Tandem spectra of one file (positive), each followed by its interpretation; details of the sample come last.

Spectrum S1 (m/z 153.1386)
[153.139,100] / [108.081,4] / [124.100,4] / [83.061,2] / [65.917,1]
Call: Ion formula C9H17N2+; adduct and structure open. Estimated probability 0.99. Elutes at 2.4 min.
Peak assignments: 83.061 C4H7N2+ (C5H10 lost); 108.081 C7H10N+ (C2H7N lost); 153.139 C9H17N2+ (precursor)

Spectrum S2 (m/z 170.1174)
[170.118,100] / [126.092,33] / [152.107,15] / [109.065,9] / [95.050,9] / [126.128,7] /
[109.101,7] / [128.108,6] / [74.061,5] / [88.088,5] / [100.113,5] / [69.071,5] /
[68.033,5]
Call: Ion formula C9H16NO2+; adduct and structure open. Estimated probability 0.99. Elutes at 2.4 min.
Peak assignments: 69.071 C5H9+; 74.061 C3H8NO+ (C6H8O lost); 95.050 C6H7O+ (C3H9NO lost); 100.113 C6H14N+ (C3H2O2 lost); 109.065 C7H9O+ (C2H7NO lost); 109.101 C8H13+ (CH3NO2 lost); 126.092 C7H12NO+ (C2H4O lost); 126.128 C8H16N+ (CO2 lost); 128.108 C7H14NO+ (C2H2O lost); 152.107 C9H14NO+ (H2O lost); 170.118 C9H16NO2+ (precursor)

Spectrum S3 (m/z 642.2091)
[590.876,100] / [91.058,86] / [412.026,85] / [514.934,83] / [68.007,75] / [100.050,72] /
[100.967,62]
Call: Unknown. Elutes at 2.1 min.

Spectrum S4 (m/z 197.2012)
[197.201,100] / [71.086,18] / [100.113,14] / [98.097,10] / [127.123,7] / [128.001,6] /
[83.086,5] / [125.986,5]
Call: Ion formula C12H25N2+; adduct and structure open. Estimated probability 0.99. Elutes at 2.4 min.
Peak assignments: 71.086 C5H11+; 83.086 C6H11+; 98.097 C6H12N+ (C6H13N lost); 100.113 C6H14N+ (C6H11N lost); 127.123 C7H15N2+ (C5H10 lost); 197.201 C12H25N2+ (precursor)

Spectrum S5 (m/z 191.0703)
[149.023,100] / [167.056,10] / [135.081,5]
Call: Ion formula C11H11O3+; adduct and structure open. Estimated probability 0.99. Elutes at 2.7 min.
Possible structures for C11H12O4 [M+H-H2O]+ (probability): 40% 2-propoxycarbonylbenzoic acid, CCCOC(=O)c1ccccc1C(=O)O; 60% other
Peak assignments: 135.081 C9H11O+ (C2O2 lost); 149.023 C8H5O3+ (C3H6 lost)

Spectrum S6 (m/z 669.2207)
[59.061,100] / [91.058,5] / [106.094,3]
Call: Unknown. Elutes at 2.5 min.

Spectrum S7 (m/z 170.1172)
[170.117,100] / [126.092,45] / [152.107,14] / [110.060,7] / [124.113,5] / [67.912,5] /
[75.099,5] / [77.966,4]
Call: Ion formula C9H16NO2+; adduct and structure open. Estimated probability 0.98. Elutes at 2.1 min.
Peak assignments: 110.060 C6H8NO+ (C3H8O lost); 124.113 C8H14N+ (CH2O2 lost); 126.092 C7H12NO+ (C2H4O lost); 152.107 C9H14NO+ (H2O lost); 170.117 C9H16NO2+ (precursor)

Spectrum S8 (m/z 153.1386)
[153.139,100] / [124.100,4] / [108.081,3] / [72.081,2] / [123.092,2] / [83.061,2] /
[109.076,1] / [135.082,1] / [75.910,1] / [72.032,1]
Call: Ion formula C9H17N2+; adduct and structure open. Estimated probability 0.98. Elutes at 2.7 min.
Peak assignments: 72.081 C4H10N+ (C5H7N lost); 83.061 C4H7N2+ (C5H10 lost); 108.081 C7H10N+ (C2H7N lost); 109.076 C6H9N2+ (C3H8 lost); 123.092 C7H11N2+ (C2H6 lost); 153.139 C9H17N2+ (precursor)

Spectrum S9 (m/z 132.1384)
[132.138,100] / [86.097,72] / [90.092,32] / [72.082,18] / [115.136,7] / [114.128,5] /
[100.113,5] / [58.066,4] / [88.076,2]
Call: Ion formula C7H18NO+; adduct and structure open. Class: Organonitrogen compounds. Estimated probability 1.00. Elutes at 2.7 min.
Peak assignments: 58.066 C3H8N+ (C4H10O lost); 72.082 C4H10N+ (C3H8O lost); 86.097 C5H12N+ (C2H6O lost); 90.092 C4H12NO+ (C3H6 lost); 100.113 C6H14N+ (CH4O lost); 114.128 C7H16N+ (H2O lost); 132.138 C7H18NO+ (precursor)

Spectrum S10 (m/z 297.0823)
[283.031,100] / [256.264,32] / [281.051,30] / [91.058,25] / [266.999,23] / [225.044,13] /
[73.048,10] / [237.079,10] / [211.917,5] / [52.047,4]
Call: Unassigned. Elutes at 2.5 min.

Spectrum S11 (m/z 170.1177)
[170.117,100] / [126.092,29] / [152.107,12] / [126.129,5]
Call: Ion formula C9H16NO2+; adduct and structure open. Estimated probability 0.99. Elutes at 2.8 min.
Peak assignments: 126.092 C7H12NO+ (C2H4O lost); 126.129 C8H16N+ (CO2 lost); 152.107 C9H14NO+ (H2O lost); 170.117 C9H16NO2+ (precursor)

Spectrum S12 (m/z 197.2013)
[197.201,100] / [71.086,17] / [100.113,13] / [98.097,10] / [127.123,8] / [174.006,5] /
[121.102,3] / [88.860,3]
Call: Ion formula C12H25N2+; adduct and structure open. Estimated probability 0.99. Elutes at 2.7 min.
Peak assignments: 71.086 C5H11+; 98.097 C6H12N+ (C6H13N lost); 100.113 C6H14N+ (C6H11N lost); 127.123 C7H15N2+ (C5H10 lost); 197.201 C12H25N2+ (precursor)

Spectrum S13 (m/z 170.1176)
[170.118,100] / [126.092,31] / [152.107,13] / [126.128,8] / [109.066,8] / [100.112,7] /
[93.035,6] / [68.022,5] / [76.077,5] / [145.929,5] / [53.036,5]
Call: Ion formula C9H16NO2+; adduct and structure open. Estimated probability 0.99. Elutes at 2.6 min.
Peak assignments: 76.077 C3H10NO+ (C6H6O lost); 93.035 C6H5O+ (C3H11NO lost); 100.112 C6H14N+ (C3H2O2 lost); 109.066 C7H9O+ (C2H7NO lost); 126.092 C7H12NO+ (C2H4O lost); 126.128 C8H16N+ (CO2 lost); 152.107 C9H14NO+ (H2O lost); 170.118 C9H16NO2+ (precursor)

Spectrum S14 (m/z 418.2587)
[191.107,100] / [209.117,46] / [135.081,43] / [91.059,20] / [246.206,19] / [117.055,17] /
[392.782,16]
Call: C24H36NO5+; most likely C24H32O5 as [M+NH4]+. No structure assigned. Class: Benzene and substituted derivatives. Estimated probability 0.96. Elutes at 2.4 min.
Possible structures for C24H32O5 [M+NH4]+ (probability): 27% CCCOCC(O)COc1ccc(C(C)(C)c2ccc(OCC3CO3)cc2)cc1; 16% CC(C)OCC(O)COc1ccc(C(C)(C)c2ccc(OCC3CO3)cc2)cc1 (in silico); 57% other
Peak assignments: 117.055 C5H9O3+; 135.081 C9H11O+; 191.107 C12H15O2+; 209.117 C12H17O3+; 246.206 C13H28NO3+

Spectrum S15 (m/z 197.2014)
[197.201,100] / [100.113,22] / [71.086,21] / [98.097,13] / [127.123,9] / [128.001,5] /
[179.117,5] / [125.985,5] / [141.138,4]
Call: Ion formula C12H25N2+; adduct and structure open. Estimated probability 0.99. Elutes at 2.8 min.
Peak assignments: 71.086 C5H11+; 98.097 C6H12N+ (C6H13N lost); 100.113 C6H14N+ (C6H11N lost); 127.123 C7H15N2+ (C5H10 lost); 141.138 C8H17N2+ (C4H8 lost); 197.201 C12H25N2+ (precursor)

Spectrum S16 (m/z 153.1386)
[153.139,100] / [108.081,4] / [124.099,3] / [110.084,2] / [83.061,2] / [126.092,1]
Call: Ion formula C9H17N2+; adduct and structure open. Estimated probability 0.99. Elutes at 2.5 min.
Peak assignments: 83.061 C4H7N2+ (C5H10 lost); 108.081 C7H10N+ (C2H7N lost); 153.139 C9H17N2+ (precursor)

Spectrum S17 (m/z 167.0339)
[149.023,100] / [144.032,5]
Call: C8H7O4+; most likely C8H6O4 as [M+H]+. No structure assigned. Estimated probability 0.98. Elutes at 2.7 min.
Possible structures for C8H6O4 [M+H]+ (probability): 10% Terephthalic acid, O=C(O)c1ccc(C(=O)O)cc1; 90% other
Peak assignments: 149.023 C8H5O3+ (H2O lost)

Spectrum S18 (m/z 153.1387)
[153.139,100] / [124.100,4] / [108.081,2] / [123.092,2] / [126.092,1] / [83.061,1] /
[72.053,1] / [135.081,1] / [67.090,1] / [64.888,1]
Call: Ion formula C9H17N2+; adduct and structure open. Estimated probability 0.98. Elutes at 2.8 min.
Peak assignments: 83.061 C4H7N2+ (C5H10 lost); 108.081 C7H10N+ (C2H7N lost); 123.092 C7H11N2+ (C2H6 lost); 153.139 C9H17N2+ (precursor)

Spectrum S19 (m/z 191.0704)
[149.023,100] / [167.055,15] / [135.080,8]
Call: Ion formula C11H11O3+; adduct and structure open. Estimated probability 0.99. Elutes at 2.8 min.
Peak assignments: 135.080 C9H11O+ (C2O2 lost); 149.023 C8H5O3+ (C3H6 lost)

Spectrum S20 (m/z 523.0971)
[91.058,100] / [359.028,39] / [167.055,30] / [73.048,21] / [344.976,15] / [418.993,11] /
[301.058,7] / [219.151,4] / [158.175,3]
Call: Unknown. Elutes at 2.1 min.

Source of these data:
Source: Homo sapiens
Mass spectrometer: Thermo Scientific Q Exactive Orbitrap
This injection: treatment: intracerebroventricular transplantation of allogeneic neural stem cells; material: cerebrospinal fluid; time: run-in start (before transplantation); clinical group: secondary progressive multiple sclerosis; method: lipidomics positive mode; time group: START
Title: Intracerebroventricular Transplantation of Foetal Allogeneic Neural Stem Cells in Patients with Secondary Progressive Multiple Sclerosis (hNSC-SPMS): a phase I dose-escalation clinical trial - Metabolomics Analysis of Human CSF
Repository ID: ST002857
